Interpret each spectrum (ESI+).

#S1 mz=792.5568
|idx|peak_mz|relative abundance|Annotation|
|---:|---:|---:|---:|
|1|86.0949|3||
|2|124.9984|3||
|3|146.9814|5||
|4|184.0734|100|C5H15NO4P+|
|5|185.0746|5||
|6|609.4949|2||
|7|610.4909|3||
|8|651.5342|22|C43H71O4+|
|9|652.5384|13||
|10|653.5565|6||
|11|733.4615|3||
|12|734.4878|3||
|13|788.5516|5||
|14|789.5603|2||
|15|790.5729|24||
|16|792.5588|31|precursor|
Best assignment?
Ion formula C45H79NO8P+; adduct and structure open. Class: Glycerophospholipids. It comes off at 624 s.

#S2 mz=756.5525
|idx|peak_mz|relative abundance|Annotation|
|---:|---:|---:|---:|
|1|125.0004|3||
|2|184.0737|100|C5H15NO4P+|
|3|185.0748|6||
|4|339.2143|2||
|5|399.2551|6||
|6|401.2860|2||
|7|581.9062|3||
|8|611.5329|5||
|9|612.5472|10|C37H75NO3P+|
|10|613.5228|7||
|11|737.5450|9||
|12|738.5451|5|C42H77NO7P+ (loss of H2O)|
|13|752.5484|3||
|14|753.5511|14||
|15|754.5356|6||
|16|754.5659|8||
|17|756.5552|29|precursor|
Which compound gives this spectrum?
Lipid: PC 34:3 (C42H78NO8P, [M+H]+). It comes off at 601 s.

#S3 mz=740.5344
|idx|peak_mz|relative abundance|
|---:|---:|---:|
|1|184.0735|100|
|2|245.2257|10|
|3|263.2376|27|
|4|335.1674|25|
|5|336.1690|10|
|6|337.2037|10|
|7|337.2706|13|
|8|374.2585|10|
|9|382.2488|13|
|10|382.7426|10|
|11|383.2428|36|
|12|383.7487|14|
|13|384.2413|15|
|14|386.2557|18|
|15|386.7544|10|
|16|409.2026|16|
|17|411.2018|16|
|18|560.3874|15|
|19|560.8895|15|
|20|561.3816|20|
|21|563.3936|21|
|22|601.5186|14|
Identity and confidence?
No confident match or formula. It comes off at 555 s.

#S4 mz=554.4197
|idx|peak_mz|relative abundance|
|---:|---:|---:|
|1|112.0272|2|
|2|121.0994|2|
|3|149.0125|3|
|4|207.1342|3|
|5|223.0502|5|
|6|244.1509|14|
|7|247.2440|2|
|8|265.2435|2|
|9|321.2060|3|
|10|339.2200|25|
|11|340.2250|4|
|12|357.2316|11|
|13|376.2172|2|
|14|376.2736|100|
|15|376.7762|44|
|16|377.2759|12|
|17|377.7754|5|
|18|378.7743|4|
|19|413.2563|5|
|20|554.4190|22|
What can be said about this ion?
Not annotated. It comes off at 593 s.

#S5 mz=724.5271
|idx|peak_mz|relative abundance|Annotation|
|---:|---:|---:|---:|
|1|184.0742|27||
|2|266.2804|15||
|3|337.2702|9||
|4|347.2566|12|C22H35O3+|
|5|361.2740|100|C23H37O3+|
|6|362.2806|25|C19H41NO3P+|
|7|364.2611|54|C18H39NO4P+|
|8|365.2738|9||
|9|371.2714|11|C21H40O3P+|
|10|403.2787|11||
|11|484.2840|24||
|12|542.4858|8||
|13|548.8979|12||
|14|583.5112|40||
|15|584.5077|13||
|16|585.5229|16|C39H69O3+|
|17|586.5295|11||
|18|666.4795|13||
|19|667.4860|9||
|20|685.4398|13||
|21|721.5096|11||
|22|724.5276|93|precursor|
Identity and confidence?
Ion formula C41H75NO7P+; adduct and structure open. Class: Glycerophospholipids. It comes off at 569 s.

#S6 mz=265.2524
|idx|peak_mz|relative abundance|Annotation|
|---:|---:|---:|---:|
|1|81.0690|8|C6H9+|
|2|83.0837|6||
|3|93.0699|2|C7H9+|
|4|95.0859|6|C7H11+|
|5|97.0654|2|C6H9O+|
|6|97.1007|2|C7H13+|
|7|107.0851|3|C8H11+|
|8|109.1002|4|C8H13+|
|9|111.0816|2||
|10|111.1160|3|C8H15+|
|11|121.1001|7|C9H13+|
|12|122.1053|3||
|13|123.1175|5|C9H15+|
|14|135.1160|15|C10H15+|
|15|149.1277|3||
|16|151.1494|4||
|17|165.1651|4||
|18|177.1639|2|C13H21+ (loss of C5H12O)|
|19|191.1839|2||
|20|247.2430|14||
|21|248.2464|2||
|22|265.2524|100|precursor|
What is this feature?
Ion formula C18H33O+; adduct and structure open. It comes off at 590 s.

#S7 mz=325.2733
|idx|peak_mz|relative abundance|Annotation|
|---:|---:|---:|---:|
|1|83.0844|10||
|2|93.0689|7|C7H9+|
|3|99.0791|18||
|4|109.1051|9||
|5|123.1119|7||
|6|125.0984|8||
|7|147.1179|15||
|8|151.1118|20|C10H15O+|
|9|154.8626|7||
|10|161.1301|9||
|11|165.1288|11||
|12|168.1478|7||
|13|181.1608|7||
|14|193.1670|9||
|15|234.2226|11||
|16|261.2241|19||
|17|277.2169|22|C18H29O2+ (loss of C2H8O)|
|18|278.2141|15||
|19|279.2311|100|C18H31O2+ (loss of C2H6O)|
|20|280.2343|29||
|21|307.2672|8||
|22|325.2688|23||
Which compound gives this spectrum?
Ion formula C20H37O3+; adduct and structure open. It comes off at 603 s.

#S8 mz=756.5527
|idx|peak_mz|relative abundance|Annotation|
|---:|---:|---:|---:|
|1|124.9985|3||
|2|135.0106|4||
|3|184.0736|100|C5H15NO4P+|
|4|185.0757|6||
|5|399.2592|2||
|6|575.9001|3||
|7|579.9298|2||
|8|611.5354|3||
|9|612.5436|7||
|10|613.5328|5|C37H74O4P+|
|11|614.5150|2||
|12|737.5406|7||
|13|738.5443|2||
|14|752.5533|5||
|15|753.5527|6||
|16|754.5573|8||
|17|756.5563|19|precursor|
Best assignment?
[M+H]+ of PC 34:3, C42H78NO8P (rule-based lipid annotation). It comes off at 598 s.

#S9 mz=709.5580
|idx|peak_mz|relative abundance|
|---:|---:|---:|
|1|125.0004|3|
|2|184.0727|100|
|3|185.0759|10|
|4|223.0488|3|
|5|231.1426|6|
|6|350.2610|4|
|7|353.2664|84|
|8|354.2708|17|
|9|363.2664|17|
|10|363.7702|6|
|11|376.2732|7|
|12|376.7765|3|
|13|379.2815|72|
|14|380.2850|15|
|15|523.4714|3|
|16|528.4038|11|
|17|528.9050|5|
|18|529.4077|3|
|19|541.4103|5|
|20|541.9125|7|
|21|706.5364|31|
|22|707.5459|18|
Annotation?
No confident match or formula. It comes off at 584 s.

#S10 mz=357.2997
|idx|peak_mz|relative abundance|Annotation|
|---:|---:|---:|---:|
|1|79.0541|5|C6H7+|
|2|81.0691|21|C6H9+|
|3|83.0847|12|C6H11+|
|4|95.0852|21|C7H11+|
|5|97.1004|10|C7H13+|
|6|107.0853|7|C8H11+|
|7|109.0999|7||
|8|111.1172|7|C8H15+|
|9|121.1004|20|C9H13+|
|10|123.1163|8|C9H15+|
|11|135.1175|22|C10H15+|
|12|149.1326|11|C11H17+|
|13|151.1481|6|C11H19+|
|14|165.1627|7|C12H21+|
|15|247.2417|40|C18H31+|
|16|248.2447|7||
|17|265.2525|100|C18H33O+ (loss of C3H8O3)|
|18|266.2564|27||
|19|283.2649|11||
|20|339.2902|69|C21H39O3+ (loss of H2O)|
|21|340.2920|15||
|22|357.3000|26|precursor|
What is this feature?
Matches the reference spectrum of MG 18:1: C21H40O4, ion [M+H]+. Double-bond position and branching are not determined. (monoacylglycerol). It comes off at 578 s.

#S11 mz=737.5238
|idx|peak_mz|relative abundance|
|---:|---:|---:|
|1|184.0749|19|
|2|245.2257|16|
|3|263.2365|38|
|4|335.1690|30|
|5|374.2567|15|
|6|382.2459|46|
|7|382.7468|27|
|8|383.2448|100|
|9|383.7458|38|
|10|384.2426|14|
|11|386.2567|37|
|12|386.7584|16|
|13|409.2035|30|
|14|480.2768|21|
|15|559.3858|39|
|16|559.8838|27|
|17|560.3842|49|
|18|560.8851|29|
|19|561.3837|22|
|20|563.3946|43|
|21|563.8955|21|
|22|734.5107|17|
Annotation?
No confident match or formula. It comes off at 555 s.

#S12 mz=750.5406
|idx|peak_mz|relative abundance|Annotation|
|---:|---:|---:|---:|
|1|79.0527|15||
|2|83.0868|7||
|3|97.1009|9|C7H13+|
|4|184.0740|61|C5H15NO4P+|
|5|203.1783|6|C15H23+|
|6|266.2855|7||
|7|292.2935|8||
|8|330.2767|11||
|9|361.2736|63|C23H37O3+|
|10|362.2708|14||
|11|387.2901|13|C25H39O3+|
|12|390.2809|20||
|13|484.2826|10|C25H43NO6P+|
|14|572.8840|7||
|15|609.5214|33||
|16|610.5137|8||
|17|611.5378|31|C41H71O3+|
|18|612.5434|15||
|19|737.5328|7|C42H76NO7P+•|
|20|746.5526|6||
|21|748.5306|16||
|22|750.5391|100|precursor|
What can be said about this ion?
Ion formula C43H77NO7P+; adduct and structure open. Class: Glycerophospholipids. It comes off at 592 s.

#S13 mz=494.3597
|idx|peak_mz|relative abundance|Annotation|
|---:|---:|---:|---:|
|1|98.9813|3||
|2|128.0631|2||
|3|136.1257|2||
|4|137.0596|2||
|5|142.0220|2||
|6|153.1687|2||
|7|155.0119|7||
|8|177.1320|2||
|9|198.0525|3|C5H13NO5P+|
|10|313.2745|2||
|11|322.3463|41|C22H44N+|
|12|323.3571|8||
|13|331.2121|2||
|14|340.3585|10|C22H46NO+|
|15|341.3657|7||
|16|420.3218|6|C22H47NO4P+ (loss of C3H6O2)|
|17|451.3270|3||
|18|453.3342|2||
|19|463.3791|2||
|20|476.3496|8|C25H51NO5P+ (loss of H2O)|
|21|478.3735|2||
|22|494.3604|100||
What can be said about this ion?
Level 3: C25H52NO6P | [M+H]+ | LPE O-20:1 or isomer. The chain is known only by its carbons and double bonds. Class: ether lysophosphatidylethanolamine. It comes off at 574 s.

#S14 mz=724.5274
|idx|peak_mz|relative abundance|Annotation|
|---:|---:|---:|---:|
|1|119.0878|9||
|2|147.1159|8|C11H15+|
|3|184.0733|28|C5H15NO4P+|
|4|203.1825|10||
|5|279.2716|9||
|6|337.2730|26|C21H37O3+|
|7|361.2729|75|C23H37O3+|
|8|362.2776|13||
|9|363.2751|8||
|10|364.2595|42|C18H39NO4P+|
|11|368.2862|17||
|12|369.2909|8||
|13|390.2791|10|C27H36NO+|
|14|484.2752|16||
|15|546.4294|9|C30H61NO5P+|
|16|546.9340|10||
|17|549.4166|14||
|18|583.5110|37||
|19|584.5121|12||
|20|585.5349|27||
|21|586.5239|12||
|22|724.5259|100|precursor|
Which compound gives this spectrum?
Ion formula C41H75NO7P+; adduct and structure open. Class: Glycerophospholipids. It comes off at 597 s.

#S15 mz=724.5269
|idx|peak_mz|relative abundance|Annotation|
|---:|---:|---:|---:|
|1|93.0681|10||
|2|184.0704|23||
|3|279.2680|15|C19H35O+|
|4|337.2710|18||
|5|338.2086|13|C15H33NO5P+|
|6|339.2835|10||
|7|361.2724|85|C23H37O3+|
|8|362.2762|22||
|9|363.2812|11||
|10|364.2633|38|C25H34NO+|
|11|365.2664|13||
|12|376.7803|11||
|13|385.2591|17||
|14|388.2632|9|C27H34NO+|
|15|390.2792|10|C27H36NO+|
|16|484.2820|12|C25H43NO6P+|
|17|542.4096|9||
|18|583.5086|30|C39H67O3+|
|19|585.5209|11||
|20|586.5186|13|C38H68NO3+|
|21|721.5096|9||
|22|724.5250|100|precursor|
Annotation?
Ion formula C41H75NO7P+; adduct and structure open. Class: Glycerophospholipids. It comes off at 577 s.

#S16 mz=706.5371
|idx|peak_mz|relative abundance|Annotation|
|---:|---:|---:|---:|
|1|124.9992|6|C2H6O4P+|
|2|184.0737|100|C5H15NO4P+|
|3|185.0762|5||
|4|703.5744|10||
|5|704.5789|5||
|6|706.5391|31|precursor|
What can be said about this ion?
PC 30:0, C38H76NO8P, [M+H]+; phosphatidylcholine by its class-specific fragments. Sum composition; the individual chains are not resolved. It comes off at 630 s.

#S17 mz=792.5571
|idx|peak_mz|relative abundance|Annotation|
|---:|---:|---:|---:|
|1|86.0965|4|C5H12N+|
|2|125.0009|7||
|3|146.9824|6||
|4|161.1387|2||
|5|184.0733|100|C5H15NO4P+|
|6|185.0758|6||
|7|609.4824|3||
|8|651.5370|30|C39H74NO4P+•|
|9|652.5359|14||
|10|653.5475|6|C43H73O4+|
|11|782.5610|2||
|12|788.5188|2||
|13|789.5194|2||
|14|789.5612|4||
|15|790.4927|4||
|16|790.5717|29||
|17|792.5568|27|precursor|
What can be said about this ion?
Ion formula C45H79NO8P+; adduct and structure open. Class: Glycerophospholipids. It comes off at 620 s.

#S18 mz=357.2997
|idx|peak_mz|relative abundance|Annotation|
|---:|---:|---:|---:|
|1|81.0692|9|C6H9+|
|2|83.0842|7||
|3|95.0850|10|C7H11+|
|4|97.1001|7|C7H13+|
|5|107.0840|3||
|6|109.1012|7|C8H13+|
|7|121.1015|13|C9H13+|
|8|123.1163|4|C9H15+|
|9|135.1165|11|C10H15+|
|10|149.1313|7|C11H17+|
|11|151.1475|4|C11H19+|
|12|163.1462|3||
|13|165.1645|5|C12H21+|
|14|247.2422|31|C18H31+|
|15|248.2454|3||
|16|265.2521|100|C18H33O+ (loss of C3H8O3)|
|17|266.2556|23||
|18|283.2644|11||
|19|284.2663|3||
|20|339.2889|72|C21H39O3+ (loss of H2O)|
|21|340.2925|16||
|22|357.2990|29|precursor|
Which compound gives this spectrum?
C21H40O4, seen as [M+H]+: MG 18:1. The chain is known only by its carbons and double bonds. Belongs to monoacylglycerol. It comes off at 581 s.

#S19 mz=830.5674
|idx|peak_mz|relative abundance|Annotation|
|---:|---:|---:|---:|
|1|86.0976|5||
|2|118.0666|2||
|3|119.0882|2||
|4|125.0011|4||
|5|146.9808|24|C2H5NaO4P+|
|6|147.9888|2||
|7|184.0739|63||
|8|203.1729|3||
|9|339.2903|5|C21H39O3+|
|10|625.5189|7|C41H69O4+|
|11|645.4800|6||
|12|646.4919|3|C37H70NNaO4P+|
|13|647.5034|26|C43H67O4+|
|14|648.5053|12||
|15|649.5189|4|C43H69O4+|
|16|769.4798|3||
|17|771.4940|17|C43H73NaO8P+ (loss of C3H9N)|
|18|772.4930|9||
|19|773.4958|4||
|20|827.5720|3||
|21|828.5574|16||
|22|830.5645|100|precursor|
Annotation?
Ion formula C46H82NNaO8P+; adduct and structure open. Class: Glycerophospholipids. It comes off at 611 s.

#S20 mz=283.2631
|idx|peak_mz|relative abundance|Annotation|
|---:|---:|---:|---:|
|1|81.0692|18|C6H9+|
|2|83.0852|30|C6H11+|
|3|85.1009|19|C6H13+|
|4|95.0847|21|C7H11+|
|5|97.0665|12||
|6|97.1003|20|C7H13+|
|7|102.0890|14||
|8|107.0828|14||
|9|115.0764|14||
|10|123.1191|11||
|11|125.0953|22|C8H13O+|
|12|135.1154|23||
|13|163.1473|18||
|14|167.1431|15|C11H19O+|
|15|177.1591|12||
|16|181.1584|20|C12H21O+|
|17|191.1797|21||
|18|195.1743|12|C13H23O+ (loss of C5H12O)|
|19|199.1679|17||
|20|247.2426|38|C18H31+ (loss of 2 H2O)|
|21|248.2430|12||
|22|265.2529|100|C18H33O+ (loss of H2O)|
Which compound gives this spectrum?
Ion formula C18H35O2+; adduct and structure open. It comes off at 626 s.

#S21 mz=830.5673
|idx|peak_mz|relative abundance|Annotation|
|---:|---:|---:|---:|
|1|86.0953|5||
|2|124.9996|3||
|3|146.9805|24||
|4|164.9886|1||
|5|184.0727|30||
|6|339.2858|2|C19H40NaO3+|
|7|489.2345|2||
|8|623.4951|1||
|9|625.5280|4|C36H75NaO4P+|
|10|626.5256|3||
|11|645.4762|5||
|12|646.4891|3||
|13|647.5011|24||
|14|648.5074|11||
|15|649.5093|4||
|16|769.4725|3||
|17|770.4798|2||
|18|771.4907|19|C43H73NaO8P+ (loss of C3H9N)|
|19|772.4971|9||
|20|773.5009|3||
|21|828.5480|16||
|22|830.5676|100|precursor|
What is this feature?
Ion formula C46H82NNaO8P+; adduct and structure open. Class: Glycerophospholipids. It comes off at 615 s.

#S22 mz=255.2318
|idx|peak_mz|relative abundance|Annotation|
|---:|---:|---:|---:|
|1|83.0843|23||
|2|85.1007|16|C6H13+|
|3|97.1018|17|C7H13+|
|4|99.1186|9||
|5|101.0612|9||
|6|109.1006|16|C8H13+|
|7|111.0773|10||
|8|115.0747|11|C6H11O2+|
|9|129.0923|16||
|10|135.1177|19|C10H15+|
|11|137.1318|14|C10H17+|
|12|139.1145|16||
|13|149.1325|12||
|14|153.1294|12||
|15|157.1191|12||
|16|163.1480|17||
|17|181.1584|14|C12H21O+ (loss of C4H10O)|
|18|199.1664|9||
|19|219.2080|47||
|20|237.2214|100|C16H29O+ (loss of H2O)|
|21|238.2278|10||
|22|255.2310|43|precursor|
Which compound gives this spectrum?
Ion formula C16H31O2+; adduct and structure open. It comes off at 570 s.

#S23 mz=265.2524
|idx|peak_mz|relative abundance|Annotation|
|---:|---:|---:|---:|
|1|81.0696|16|C6H9+|
|2|83.0842|10||
|3|84.0400|3||
|4|95.0857|9|C7H11+|
|5|97.1003|20|C7H13+|
|6|109.0963|3||
|7|111.1220|4||
|8|121.1013|11|C9H13+|
|9|123.1164|5|C9H15+|
|10|125.0974|4||
|11|135.1175|11|C10H15+|
|12|139.1125|5|C9H15O+|
|13|149.1336|6||
|14|151.1498|8||
|15|164.9880|3||
|16|165.1677|7||
|17|170.1592|3||
|18|179.1794|4|C13H23+ (loss of C5H10O)|
|19|191.1818|3||
|20|247.2415|26|C18H31+ (loss of H2O)|
|21|248.2525|6||
|22|265.2513|100|precursor|
Best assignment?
Ion formula C18H33O+; adduct and structure open. It comes off at 579 s.

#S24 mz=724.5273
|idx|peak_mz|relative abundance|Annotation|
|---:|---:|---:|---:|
|1|184.0711|32||
|2|203.1764|18||
|3|279.2687|18|C19H35O+|
|4|337.2047|36|C22H27NO2+•|
|5|337.2740|16|C21H37O3+|
|6|339.2839|16||
|7|361.2734|100|C23H37O3+|
|8|362.2809|21|C19H41NO3P+|
|9|364.2639|42|C25H34NO+|
|10|371.2667|26||
|11|374.2598|41||
|12|374.7616|19||
|13|484.2797|14||
|14|548.4000|15|C33H57O4P+•|
|15|548.9054|19||
|16|549.4078|12|C33H58O4P+|
|17|551.3934|13||
|18|583.5056|20|C39H67O3+|
|19|584.5149|12|C35H71NO3P+|
|20|585.5236|24|C39H69O3+|
|21|586.5156|14||
|22|724.5305|71|precursor|
Identity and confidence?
Ion formula C41H75NO7P+; adduct and structure open. Class: Glycerophospholipids. It comes off at 566 s.

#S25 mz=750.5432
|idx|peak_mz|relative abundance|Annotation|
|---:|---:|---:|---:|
|1|81.0701|17|C6H9+|
|2|95.0856|12|C7H11+|
|3|119.0852|10|C9H11+|
|4|121.0998|11||
|5|124.9987|9||
|6|184.0739|81|C5H15NO4P+|
|7|203.1807|15||
|8|292.3015|14||
|9|361.2735|100|C23H37O3+|
|10|362.2754|27||
|11|364.2609|22|C18H39NO4P+|
|12|385.2722|15||
|13|387.2930|21|C28H37N+•|
|14|390.2730|23||
|15|391.2783|14||
|16|609.5226|40|C41H69O3+|
|17|610.5236|24||
|18|611.5399|48|C41H71O3+|
|19|612.5405|15||
|20|613.5216|11||
|21|748.5302|21||
|22|750.5439|90|precursor|
Which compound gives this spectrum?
Ion formula C43H77NO7P+; adduct and structure open. Class: Glycerophospholipids. It comes off at 594 s.

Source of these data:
Organism: Mus musculus
Mass spectrometer: maXis
Strain: C57Bl/6
Method: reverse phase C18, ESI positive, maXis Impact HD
Treatment: high-fat diet
Material: feces
Antibiotics: none
Extract: ethanol-water (9:1)
Health: HCC
Time: 11 months
Title: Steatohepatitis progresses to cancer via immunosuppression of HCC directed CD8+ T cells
